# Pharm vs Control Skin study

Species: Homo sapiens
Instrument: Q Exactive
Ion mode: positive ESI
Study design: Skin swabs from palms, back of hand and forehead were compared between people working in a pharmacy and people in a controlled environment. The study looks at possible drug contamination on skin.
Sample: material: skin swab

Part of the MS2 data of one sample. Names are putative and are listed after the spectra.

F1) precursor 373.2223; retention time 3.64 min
373.2233, 28 (precursor); 355.2126, 5 (C19H31O6+ loss of H2O); 245.1385, 11 (C12H21O5+ loss of C7H12O2); 231.1224, 4; 227.1284, 2; 213.1120, 8 (C11H17O4+ loss of C8H16O3); 199.1333, 6 (C11H19O3+ loss of C8H14O4); 189.1123, 9 (C9H17O4+ loss of C10H16O3); 175.0968, 40 (C8H15O4+ loss of C11H18O3); 171.1021, 4; 157.0861, 21 (C8H13O3+); 153.0914, 2; 143.1069, 6 (C8H15O2+); 139.0754, 9 (C8H11O2+); 135.0808, 2; 129.0912, 12 (C7H13O2+); 125.0963, 44 (C8H13O+); 121.0647, 2; 111.0806, 39 (C7H11O+); 107.0856, 19 (C8H11+); 97.1013, 49 (C7H13+); 97.0651, 3; 95.0854, 4 (C7H11+); 93.0700, 7 (C7H9+); 87.0808, 3; 83.0857, 100 (C6H11+); 83.0493, 3; 81.0701, 9 (C6H9+); 79.0545, 18 (C6H7+); 69.0703, 17 (C5H9+); 69.0340, 4 (C4H5O+); 67.0546, 10 (C5H7+); 55.0548, 42 (C4H7+); 55.0184, 5 (C3H3O+)
F2) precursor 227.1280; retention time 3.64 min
227.1280, 100 (precursor); 209.1536, 26; 191.1429, 11; 191.1071, 13 (C12H15O2+ loss of 2 H2O); 189.1122, 20 (C9H17O4+ loss of C3H2); 181.1225, 10 (C11H17O2+ loss of CH2O2); 167.1073, 17 (C10H15O2+ loss of C2H4O2); 167.0703, 17 (C9H11O3+ loss of C3H8O); 163.1120, 15 (C11H15O+ loss of CH2O2 + H2O); 151.1120, 34 (C10H15O+ loss of C2H4O3); 149.1329, 11 (C11H17+ loss of CH2O4); 149.0962, 12 (C10H13O+ loss of C2H6O3); 145.1011, 10 (C11H13+ loss of CH6O4); 140.0469, 12 (C7H8O3+•); 135.1168, 11 (C10H15+ loss of C2H4O4); 135.0807, 13 (C9H11O+ loss of C3H8O3); 133.1016, 16 (C10H13+ loss of C2H6O4); 127.1119, 20 (C8H15O+ loss of C4H4O3); 127.0755, 12 (C7H11O2+ loss of C5H8O2); 125.0961, 54 (C8H13O+ loss of C4H6O3); 123.0804, 45; 121.1015, 18 (C9H13+ loss of C3H6O4); 111.0808, 14 (C7H11O+ loss of C5H8O3); 109.1013, 56 (C8H13+ loss of C4H6O4); 109.0649, 15 (C7H9O+ loss of C5H10O3); 107.0857, 33 (C8H11+ loss of C4H8O4); 99.0806, 13 (C6H11O+ loss of C6H8O3); 99.0441, 22 (C5H7O2+ loss of C7H12O2); 97.1014, 36 (C7H13+ loss of C5H6O4); 95.0854, 13 (C7H11+ loss of C5H8O4); 93.0701, 22 (C7H9+ loss of C5H10O4); 85.0650, 15 (C5H9O+ loss of C7H10O3); 81.0700, 11 (C6H9+ loss of C6H10O4); 79.0543, 12 (C6H7+ loss of C6H12O4); 71.0495, 18 (C4H7O+ loss of C8H12O3); 67.0547, 20 (C5H7+ loss of C7H12O4)
F3) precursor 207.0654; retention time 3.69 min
207.0654, 100 (precursor); 192.0417, 13 (C10H8O4+•); 189.0546, 2 (C11H9O3+ loss of H2O); 179.0704, 36 (C10H11O3+ loss of CO); 177.0549, 4 (C10H9O3+ loss of CH2O); 174.0314, 5 (C10H6O3+•); 164.0470, 30 (C9H8O3+•); 163.0390, 2 (C9H7O3+ loss of C2H4O); 161.0959, 3; 161.0596, 2 (C10H9O2+ loss of CH2O2); 151.0756, 18 (C9H11O2+ loss of C2O2); 149.0963, 5; 149.0598, 5 (C9H9O2+ loss of C2H2O2); 149.0234, 5 (C8H5O3+ loss of C3H6O); 147.1172, 2; 147.0442, 29 (C9H7O2+ loss of C2H4O2); 146.0364, 2; 137.0600, 2 (C8H9O2+ loss of C3H2O2); 136.0520, 9 (C8H8O2+•); 133.0650, 3 (C9H9O+ loss of C2H2O3); 123.0803, 4; 123.0441, 5 (C7H7O2+ loss of C4H4O2); 121.0649, 6 (C8H9O+ loss of C3H2O3); 119.0856, 1 (C9H11+ loss of C2O4); 119.0493, 24 (C8H7O+ loss of C3H4O3); 109.0650, 2 (C7H9O+ loss of C4H2O3); 109.0285, 3 (C6H5O2+ loss of C5H6O2); 108.0572, 1; 107.0493, 2 (C7H7O+ loss of C4H4O3); 105.0701, 2 (C8H9+ loss of C3H2O4); 103.0545, 2 (C8H7+ loss of C3H4O4); 95.0492, 3 (C6H7O+ loss of C5H4O3); 93.0700, 4 (C7H9+ loss of C4H2O4); 91.0543, 10 (C7H7+ loss of C4H4O4); 79.0545, 2 (C6H7+ loss of C5H4O4); 69.0338, 1 (C4H5O+ loss of C7H6O3)
F4) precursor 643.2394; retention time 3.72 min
417.1553, 9 (C22H25O8+); 387.1444, 6; 297.1131, 4 (C18H17O4+); 267.1025, 5 (C17H15O3+); 263.0915, 12 (C14H15O5+); 235.0968, 12 (C13H15O4+); 233.0811, 13 (C13H13O4+); 225.0757, 17 (C11H13O5+ (*C(CO)C(=O)c1cc(OC)c(O)c(OC)c1)); 219.1025, 7 (C13H15O3+); 209.0815, 4 (C11H13O4+); 208.0722, 4; 207.0652, 7 (C11H11O4+); 205.1706, 3; 205.0866, 5 (C12H13O3+); 203.0707, 4 (C12H11O3+); 197.8608, 3; 193.0862, 6 (C11H13O3+); 191.0705, 100 (C11H11O3+); 187.0749, 5 (C12H11O2+); 181.0497, 93 (C9H9O4+ (*C(=O)c1cc(OC)c(O)c(OC)c1)); 180.0789, 3; 173.0601, 10 (C11H9O2+); 167.0707, 76 (C9H11O3+); 165.0550, 5 (C9H9O3+); 163.0758, 8 (C10H11O2+); 161.0597, 6 (C10H9O2+); 160.9528, 3; 153.0550, 4 (C8H9O3+ (*c1cc(OC)c(O)c(OC)c1)); 149.0603, 5 (C9H9O2+); 145.0647, 6 (C10H9O+); 137.0599, 7 (C8H9O2+); 133.0647, 4 (C9H9O+); 131.9858, 3; 131.0493, 10 (C9H7O+); 107.0490, 4 (C7H7O+); 103.0548, 4 (C8H7+)
F5) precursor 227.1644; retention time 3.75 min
209.1539, 71 (C13H21O2+ loss of H2O); 209.1189, 18; 191.1434, 26 (C13H19O+ loss of 2 H2O); 181.1226, 15 (C11H17O2+ loss of C2H6O); 173.1328, 17 (C13H17+ loss of 3 H2O); 167.0706, 29; 163.1125, 12 (C11H15O+ loss of C2H8O2); 155.0706, 13 (C8H11O3+ loss of C5H12); 153.0912, 15 (C9H13O2+ loss of C4H10O); 151.1121, 44 (C10H15O+ loss of C3H8O2); 149.1327, 24 (C11H17+ loss of C2H6O3); 135.0808, 19; 133.1013, 22 (C10H13+ loss of C3H10O3); 131.0857, 12 (C10H11+ loss of C3H12O3); 127.1119, 32 (C8H15O+ loss of C5H8O2); 125.0963, 40 (C8H13O+ loss of C5H10O2); 123.0806, 53; 121.1014, 25 (C9H13+ loss of C4H10O3); 119.0858, 15 (C9H11+ loss of C4H12O3); 111.0807, 12 (C7H11O+ loss of C6H12O2); 109.1014, 100 (C8H13+ loss of C5H10O3); 109.0650, 14 (C7H9O+ loss of C6H14O2); 107.0855, 38 (C8H11+ loss of C5H12O3); 105.0702, 11 (C8H9+ loss of C5H14O3); 99.0807, 30 (C6H11O+ loss of C7H12O2); 99.0443, 20 (C5H7O2+ loss of C8H16O); 97.1012, 18 (C7H13+ loss of C6H10O3); 97.0650, 11 (C6H9O+ loss of C7H14O2); 95.0856, 20 (C7H11+ loss of C6H12O3); 93.0700, 28 (C7H9+ loss of C6H14O3); 85.0649, 27 (C5H9O+ loss of C8H14O2); 81.0703, 16 (C6H9+ loss of C7H14O3); 71.0860, 12 (C5H11+ loss of C8H12O3); 71.0495, 25 (C4H7O+ loss of C9H16O2); 67.0547, 13 (C5H7+ loss of C8H16O3); 57.0705, 11 (C4H9+ loss of C9H14O3)
F6) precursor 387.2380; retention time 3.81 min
387.2382, 30 (precursor); 369.2279, 5 (C20H33O6+ loss of H2O); 245.1388, 6 (C12H21O5+ loss of C8H14O2); 227.1281, 10 (C12H19O4+ loss of C8H16O3); 199.1330, 8 (C11H19O3+ loss of C9H16O4); 189.1123, 44 (C9H17O4+ loss of C11H18O3); 171.1018, 18 (C9H15O3+); 153.0913, 8 (C9H13O2+); 143.1068, 12 (C8H15O2+); 135.0806, 6 (C9H11O+); 125.0963, 98 (C8H13O+); 111.0806, 2; 107.0856, 31 (C8H11+); 97.1013, 100 (C7H13+); 93.0700, 4; 83.0858, 32 (C6H11+); 83.0494, 4; 81.0701, 13 (C6H9+); 79.0545, 24 (C6H7+); 69.0703, 9 (C5H9+); 69.0339, 7 (C4H5O+); 67.0547, 13 (C5H7+); 55.0548, 42 (C4H7+); 55.0184, 3
F7) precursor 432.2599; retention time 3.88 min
397.2227, 66 (C21H33O7+ loss of H2O + NH3); 379.2148, 8; 255.1599, 13 (C14H23O4+ loss of C7H15NO4); 227.1283, 15 (C12H19O4+); 209.1174, 100 (C12H17O3+); 191.1069, 42 (C12H15O2+); 189.1120, 22 (C9H17O4+); 181.1224, 5 (C11H17O2+); 173.0967, 6 (C12H13O+); 171.1021, 8 (C9H15O3+); 167.1067, 38 (C10H15O2+); 163.1120, 15 (C11H15O+); 149.0958, 20 (C10H13O+); 145.1021, 6 (C11H13+); 139.0757, 5 (C8H11O2+); 133.1018, 5 (C10H13+); 131.0859, 6 (C10H11+); 129.0546, 13 (C6H9O3+); 127.0757, 6 (C7H11O2+); 125.0963, 23 (C8H13O+); 125.0601, 8 (C7H9O2+); 123.0808, 6; 121.1015, 6 (C9H13+); 111.0805, 5 (C7H11O+); 109.1016, 7 (C8H13+); 109.0651, 7 (C7H9O+); 107.0856, 13 (C8H11+); 101.0599, 22 (C5H9O2+); 99.0440, 19 (C5H7O2+); 97.1014, 16 (C7H13+); 85.0652, 7 (C5H9O+); 83.0861, 6 (C6H11+); 81.0701, 72 (C6H9+); 79.0547, 5 (C6H7+); 69.0339, 5 (C4H5O+); 55.0549, 6 (C4H7+)
F8) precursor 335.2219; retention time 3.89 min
335.2210, 60 (precursor); 317.2118, 28 (C20H29O3+ loss of H2O); 299.2014, 28 (C20H27O2+ loss of 2 H2O); 189.1278, 33 (C13H17O+ loss of C7H14O3); 171.1171, 36 (C13H15+ loss of C7H16O4); 161.1328, 28 (C12H17+ loss of C8H14O4); 159.1169, 31 (C12H15+ loss of C8H16O4); 157.1009, 32 (C12H13+ loss of C8H18O4); 153.0913, 69 (C9H13O2+ loss of C11H18O2); 151.1120, 33 (C10H15O+ loss of C10H16O3); 149.0966, 32 (C10H13O+ loss of C10H18O3); 147.1169, 44 (C11H15+ loss of C9H16O4); 145.1012, 47 (C11H13+ loss of C9H18O4); 141.0906, 23 (C8H13O2+ loss of C12H18O2); 135.0808, 39 (C9H11O+); 133.1015, 49 (C10H13+); 127.0755, 59 (C7H11O2+); 125.0962, 31 (C8H13O+); 123.0807, 55; 121.1015, 35 (C9H13+); 121.0649, 29 (C8H9O+); 119.0859, 59 (C9H11+); 111.0805, 33 (C7H11O+); 109.0651, 40 (C7H9O+); 107.0858, 52 (C8H11+); 105.0698, 29 (C8H9+); 101.0598, 24 (C5H9O2+); 99.0804, 30 (C6H11O+); 99.0443, 100 (C5H7O2+); 97.0650, 29 (C6H9O+); 95.0856, 38 (C7H11+); 95.0495, 28 (C6H7O+); 85.0651, 82 (C5H9O+); 83.0494, 48 (C5H7O+); 81.0703, 36 (C6H9+); 67.0549, 25 (C5H7+)
F9) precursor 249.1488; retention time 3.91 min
249.1492, 22 (precursor); 234.8915, 6; 231.1390, 24 (C15H19O2+ loss of H2O); 213.1284, 11 (C15H17O+ loss of 2 H2O); 207.1391, 6 (C13H19O2+ loss of C2H2O); 191.1072, 10 (C12H15O2+ loss of C3H6O); 189.1278, 16 (C13H17O+ loss of C2H4O2); 189.0919, 7 (C12H13O2+ loss of C3H8O); 185.1334, 10 (C14H17+ loss of CH2O2 + H2O); 173.0970, 17 (C12H13O+ loss of C3H8O2); 171.1181, 9; 165.0923, 9; 163.1120, 7 (C11H15O+ loss of C4H6O2); 161.1322, 7 (C12H17+ loss of C3H4O3); 161.0963, 15 (C11H13O+ loss of C4H8O2); 158.1587, 5; 149.0954, 7 (C10H13O+ loss of C5H8O2); 147.1168, 13 (C11H15+ loss of C4H6O3); 145.1013, 9 (C11H13+ loss of C4H8O3); 135.0813, 11 (C9H11O+ loss of C6H10O2); 131.0867, 8; 125.0966, 17 (C8H13O+ loss of C7H8O2); 123.0811, 16; 121.1014, 10 (C9H13+ loss of C6H8O3); 121.0652, 13 (C8H9O+ loss of C7H12O2); 119.0861, 12 (C9H11+ loss of C6H10O3); 111.0811, 8 (C7H11O+ loss of C8H10O2); 109.0651, 8 (C7H9O+ loss of C8H12O2); 109.0286, 100 (C6H5O2+ loss of C9H16O); 107.0860, 10 (C8H11+ loss of C7H10O3); 105.0701, 10 (C8H9+ loss of C7H12O3); 95.0859, 9 (C7H11+ loss of C8H10O3); 93.0703, 9 (C7H9+ loss of C8H12O3); 90.0064, 6; 81.0704, 12 (C6H9+ loss of C9H12O3); 71.0861, 6 (C5H11+ loss of C10H10O3)
F10) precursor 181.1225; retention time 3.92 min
181.1226, 100 (precursor); 163.1120, 17 (C11H15O+ loss of H2O); 163.0762, 2; 153.1277, 1 (C10H17O+ loss of CO); 153.0911, 3; 149.0601, 3; 145.1014, 5 (C11H13+ loss of 2 H2O); 139.1119, 1; 139.0755, 4 (C8H11O2+ loss of C3H6); 137.1324, 1 (C10H17+ loss of CO2); 135.1170, 22 (C10H15+ loss of CH2O2); 135.0808, 3; 125.0599, 2 (C7H9O2+ loss of C4H8); 123.0807, 6; 123.0439, 1; 121.1014, 8 (C9H13+ loss of C2H4O2); 121.0649, 5 (C8H9O+ loss of C3H8O); 119.0858, 1 (C9H11+ loss of C2H6O2); 111.0806, 1; 111.0442, 2 (C6H7O2+ loss of C5H10); 109.1012, 2 (C8H13+ loss of C3H4O2); 109.0649, 1; 107.0857, 11 (C8H11+ loss of C3H6O2); 99.0441, 1; 97.0649, 1 (C6H9O+ loss of C5H8O); 95.0857, 6 (C7H11+ loss of C4H6O2); 95.0494, 2; 93.0701, 7 (C7H9+ loss of C4H8O2); 93.0334, 1; 91.0543, 2 (C7H7+ loss of C4H10O2); 83.0494, 1; 81.0701, 3 (C6H9+ loss of C5H8O2); 79.0545, 2 (C6H7+ loss of C5H10O2); 69.0702, 1 (C5H9+ loss of C6H8O2); 69.0339, 1 (C4H5O+ loss of C7H12O); 59.0497, 1 (C3H7O+ loss of C8H10O)
F11) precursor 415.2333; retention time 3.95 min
415.2332, 25 (precursor); 397.2224, 6 (C21H33O7+ loss of H2O); 245.1391, 2; 227.1281, 32 (C12H19O4+ loss of C9H16O4); 189.1123, 48 (C9H17O4+); 171.1017, 19 (C9H15O3+); 153.0912, 7 (C9H13O2+); 143.1068, 5 (C8H15O2+); 135.0805, 9 (C9H11O+); 125.0963, 100 (C8H13O+); 111.0805, 3; 107.0856, 22 (C8H11+); 97.1013, 91 (C7H13+); 93.0700, 5 (C7H9+); 83.0858, 24 (C6H11+); 83.0493, 2; 81.0701, 7 (C6H9+); 79.0545, 7 (C6H7+); 69.0703, 5 (C5H9+); 69.0339, 7 (C4H5O+); 67.0547, 10 (C5H7+); 55.0548, 24 (C4H7+)
F12) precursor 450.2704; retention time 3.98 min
415.2334, 30 (C21H35O8+ loss of H2O + NH3); 397.2235, 10 (C21H33O7+ loss of 2 H2O + NH3); 259.1548, 5 (C13H23O5+ loss of C8H17NO4); 245.1645, 3; 245.1387, 100 (C12H21O5+); 245.1129, 2; 241.1434, 5 (C13H21O4+); 231.1224, 8 (C11H19O5+); 227.1281, 77 (C12H19O4+); 213.1140, 4; 203.1290, 3; 189.1124, 40 (C9H17O4+); 175.0963, 2; 171.1020, 19 (C9H15O3+); 153.0914, 5 (C9H13O2+); 143.1068, 3; 139.1118, 4 (C9H15O+); 135.0807, 4 (C9H11O+); 125.0963, 42 (C8H13O+); 121.1014, 3; 111.0806, 3; 107.0859, 9 (C8H11+); 97.1014, 26 (C7H13+); 93.0701, 4; 83.0859, 9 (C6H11+); 81.0701, 2; 79.0546, 3; 69.0339, 2; 67.0547, 4 (C5H7+); 55.0548, 6 (C4H7+)
F13) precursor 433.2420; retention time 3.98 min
415.2325, 24 (C21H35O8+ loss of H2O); 397.2238, 12; 314.0641, 5; 314.0334, 4; 245.1388, 53 (C12H21O5+ loss of C9H16O4); 241.1444, 4 (C13H21O4+ loss of C8H16O5); 227.1280, 100 (C12H19O4+); 209.1167, 4 (C12H17O3+); 203.1280, 5 (C10H19O4+); 189.1123, 69 (C9H17O4+); 171.1019, 20 (C9H15O3+); 153.0909, 8 (C9H13O2+); 151.1115, 5 (C10H15O+); 149.0970, 5 (C10H13O+); 143.1063, 6 (C8H15O2+); 135.0808, 17 (C9H11O+); 125.0963, 91 (C8H13O+); 123.0804, 7; 121.1018, 7 (C9H13+); 119.0856, 4 (C9H11+); 111.0804, 10 (C7H11O+); 109.1014, 6 (C8H13+); 109.0651, 6 (C7H9O+); 107.0856, 18 (C8H11+); 105.0700, 5 (C8H9+); 97.1013, 69 (C7H13+); 93.0700, 11 (C7H9+); 85.0652, 6 (C5H9O+); 83.0858, 24 (C6H11+); 83.0493, 6 (C5H7O+); 81.0703, 10 (C6H9+); 79.0544, 5 (C6H7+); 69.0703, 5 (C5H9+); 69.0339, 6 (C4H5O+); 67.0546, 14 (C5H7+); 55.0547, 14 (C4H7+)
F14) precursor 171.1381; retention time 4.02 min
171.1375, 5 (precursor); 153.1279, 5 (C10H17O+ loss of H2O); 153.0921, 9; 135.1176, 4; 135.0816, 5; 125.0962, 60 (C8H13O+ loss of C2H6O); 125.0605, 12; 113.0600, 5 (C6H9O2+ loss of C4H10); 111.0808, 18 (C7H11O+ loss of C3H8O); 111.0444, 3; 109.1019, 4; 107.0856, 34 (C8H11+ loss of C2H8O2); 101.0964, 4 (C6H13O+ loss of C4H6O); 99.0444, 5 (C5H7O2+ loss of C5H12); 97.1014, 100 (C7H13+ loss of C3H6O2); 97.0654, 10 (C6H9O+ loss of C4H10O); 95.0860, 8 (C7H11+ loss of C3H8O2); 95.0495, 8; 93.0703, 19 (C7H9+ loss of C3H10O2); 89.0717, 4; 85.0652, 6 (C5H9O+ loss of C5H10O); 83.0858, 61 (C6H11+ loss of C4H8O2); 83.0497, 11 (C5H7O+ loss of C5H12O); 81.0701, 21 (C6H9+ loss of C4H10O2); 81.0340, 16 (C5H5O+ loss of C5H14O); 79.0545, 22 (C6H7+ loss of C4H12O2); 71.0498, 8 (C4H7O+ loss of C6H12O); 69.0703, 26 (C5H9+ loss of C5H10O2); 69.0341, 10 (C4H5O+ loss of C6H14O); 67.0549, 13 (C5H7+ loss of C5H12O2); 55.0548, 94 (C4H7+ loss of C6H12O2); 55.0186, 11 (C3H3O+ loss of C7H16O)
F15) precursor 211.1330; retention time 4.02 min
211.1315, 29 (precursor); 193.1225, 66 (C12H17O2+ loss of H2O); 193.0744, 10; 175.1120, 33 (C12H15O+ loss of 2 H2O); 167.0708, 9 (C9H11O3+ loss of C3H8); 157.1015, 28 (C12H13+ loss of 3 H2O); 153.0912, 47 (C9H13O2+ loss of C3H6O); 149.0963, 15 (C10H13O+ loss of C2H6O2); 147.1170, 28 (C11H15+ loss of CH2O2 + H2O); 137.0964, 10 (C9H13O+ loss of C3H6O2); 133.1013, 30 (C10H13+ loss of C2H6O3); 131.0856, 16 (C10H11+ loss of C2H8O3); 129.0701, 14 (C10H9+ loss of C2H10O3); 123.0806, 12; 121.1013, 18 (C9H13+ loss of C3H6O3); 119.0857, 33 (C9H11+ loss of C3H8O3); 111.0805, 19 (C7H11O+ loss of C5H8O2); 109.0649, 18 (C7H9O+ loss of C5H10O2); 107.0856, 20 (C8H11+ loss of C4H8O3); 105.0700, 30 (C8H9+ loss of C4H10O3); 99.0442, 31 (C5H7O2+ loss of C7H12O); 95.0857, 16 (C7H11+ loss of C5H8O3); 95.0493, 44 (C6H7O+ loss of C6H12O2); 93.0700, 27 (C7H9+ loss of C5H10O3); 91.0543, 30 (C7H7+ loss of C5H12O3); 85.0651, 14 (C5H9O+ loss of C7H10O2); 83.0857, 51 (C6H11+ loss of C6H8O3); 83.0494, 37 (C5H7O+ loss of C7H12O2); 81.0701, 33 (C6H9+ loss of C6H10O3); 81.0338, 100 (C5H5O+ loss of C7H14O2); 79.0545, 25 (C6H7+ loss of C6H12O3); 71.0495, 10 (C4H7O+ loss of C8H12O2); 69.0702, 10 (C5H9+ loss of C7H10O3); 69.0340, 12 (C4H5O+ loss of C8H14O2); 67.0547, 22 (C5H7+ loss of C7H12O3); 55.0548, 18 (C4H7+ loss of C8H12O3)
F16) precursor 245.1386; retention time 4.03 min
245.1381, 100 (precursor); 227.1285, 21 (C12H19O4+ loss of H2O); 189.1124, 60 (C9H17O4+ loss of C3H4O); 181.1228, 7 (C11H17O2+ loss of CH2O2 + H2O); 171.1014, 23 (C9H15O3+ loss of C3H6O2); 163.1126, 9 (C11H15O+ loss of CH6O4); 141.0550, 11 (C7H9O3+ loss of C5H12O2); 139.1117, 12 (C9H15O+ loss of C3H6O4); 135.1177, 7 (C10H15+ loss of C2H6O5); 135.0804, 7 (C9H11O+ loss of C3H10O4); 125.0964, 68 (C8H13O+ loss of C4H8O4); 125.0606, 7 (C7H9O2+ loss of C5H12O3); 121.1012, 19 (C9H13+ loss of C3H8O5); 111.0813, 5 (C7H11O+ loss of C5H10O4); 107.0858, 23 (C8H11+ loss of C4H10O5); 97.1013, 63 (C7H13+ loss of C5H8O5); 95.0490, 5 (C6H7O+ loss of C6H14O4); 93.0699, 7 (C7H9+ loss of C5H12O5); 91.8926, 6; 83.0859, 18 (C6H11+ loss of C6H10O5); 81.0700, 16 (C6H9+ loss of C6H12O5); 79.0545, 13 (C6H7+ loss of C6H14O5); 69.0702, 10 (C5H9+ loss of C7H12O5); 69.0338, 5 (C4H5O+ loss of C8H16O4); 67.0546, 17 (C5H7+ loss of C7H14O5); 58.9185, 5; 57.0341, 12 (C3H5O+ loss of C9H16O4); 55.0548, 17 (C4H7+ loss of C8H14O5)
F17) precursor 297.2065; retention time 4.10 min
279.1967, 11 (C17H27O3+ loss of H2O); 279.1625, 10; 261.1841, 24; 201.1642, 9 (C15H21+ loss of C2H8O4); 193.1231, 8 (C12H17O2+ loss of C5H12O2); 175.1117, 10; 169.0872, 20; 159.1175, 11 (C12H15+ loss of C5H14O4); 153.0918, 19 (C9H13O2+ loss of C8H16O2); 151.1120, 9 (C10H15O+ loss of C7H14O3); 147.1172, 8 (C11H15+ loss of C6H14O4); 141.0916, 17 (C8H13O2+ loss of C9H16O2); 135.0809, 11 (C9H11O+ loss of C8H18O3); 133.1022, 13 (C10H13+ loss of C7H16O4); 133.0652, 17 (C9H9O+ loss of C8H20O3); 125.0970, 13 (C8H13O+ loss of C9H16O3); 125.0603, 9 (C7H9O2+ loss of C10H20O2); 123.0808, 11; 121.1014, 10 (C9H13+ loss of C8H16O4); 119.0861, 10 (C9H11+ loss of C8H18O4); 111.0806, 22 (C7H11O+ loss of C10H18O3); 109.1015, 10 (C8H13+ loss of C9H16O4); 109.0651, 22 (C7H9O+ loss of C10H20O3); 107.0860, 16 (C8H11+ loss of C9H18O4); 107.0493, 100 (C7H7O+ loss of C10H22O3); 105.0703, 9 (C8H9+ loss of C9H20O4); 99.0809, 13 (C6H11O+ loss of C11H18O3); 99.0445, 9 (C5H7O2+ loss of C12H22O2); 97.0652, 10 (C6H9O+); 95.0859, 17 (C7H11+); 95.0493, 10 (C6H7O+); 93.0704, 15 (C7H9+); 85.0651, 9 (C5H9O+); 81.0704, 15 (C6H9+); 71.0861, 11 (C5H11+); 71.0496, 9 (C4H7O+)
F18) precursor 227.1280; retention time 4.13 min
227.1280, 4 (precursor); 209.1539, 11; 151.1120, 68 (C10H15O+ loss of C2H4O3); 125.0961, 2; 123.0807, 3; 109.1013, 3; 99.0442, 4; 95.0493, 100 (C6H7O+ loss of C6H12O3); 85.0651, 2

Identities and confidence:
F1 (373.2223): Best ion formula, uncertain: C19H33O7+.
F2 (227.1280): Composition C12H19O4+; not identified further. (p = 1.00)
F3 (207.0654): Ion C11H11O4+, likely [M+H]+ of C11H10O4; structure open. (p = 0.95)
F4 (643.2394): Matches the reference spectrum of HDPP-syringaresinol. Formula C33H38O13, ion [M+H]+, structure COc1cc(C(=O)C(CO)Oc2c(OC)cc(C3OCC4C(c5cc(OC)c(O)c(OC)c5)OCC34)cc2OC)cc(OC)c1O.
F5 (227.1644): Ion C13H23O3+, likely [M+H]+ of C13H22O3; structure open. (p = 0.86).
Candidates for C13H22O3 [M+H]+, with the chance of each: 6,6-dimethyl-2,5,10-undecanetrione, CC(=O)CCCC(C)(C)C(=O)CCC(C)=O, p=0.14; something else, p=0.86
F6 (387.2380): Composition C20H35O7+; not identified further. (p = 1.00)
F7 (432.2599): Ion C21H38NO8+, likely [M+NH4]+ of C21H34O8; structure open.
F8 (335.2219): Composition C20H31O4+; not identified further. (p = 1.00)
F9 (249.1488): Composition C15H21O3+; not identified further.
F10 (181.1225): Putatively Dihydroactinidiolide (C11H16O2, [M+H]+): C1CC(C)(C)C2=CC(=O)OC2(C)C1. Compound class: Organoheterocyclic compounds / Benzofurans.
F11 (415.2333): Composition C21H35O8+; not identified further. (p = 0.94)
F12 (450.2704): Best ion formula, uncertain: C21H40NO9+.
F13 (433.2420): Best ion formula, uncertain: C21H37O9+.
F14 (171.1381): Composition C10H19O2+; not identified further. Possibly formed in the source. (p = 1.00)
F15 (211.1330): Composition C12H19O3+; not identified further.
F16 (245.1386): Composition C12H21O5+; not identified further.
F17 (297.2065): Best ion formula, uncertain: C17H29O4+.
F18 (227.1280): Ion C12H19O4+, likely [M+H]+ of C12H18O4; structure open.
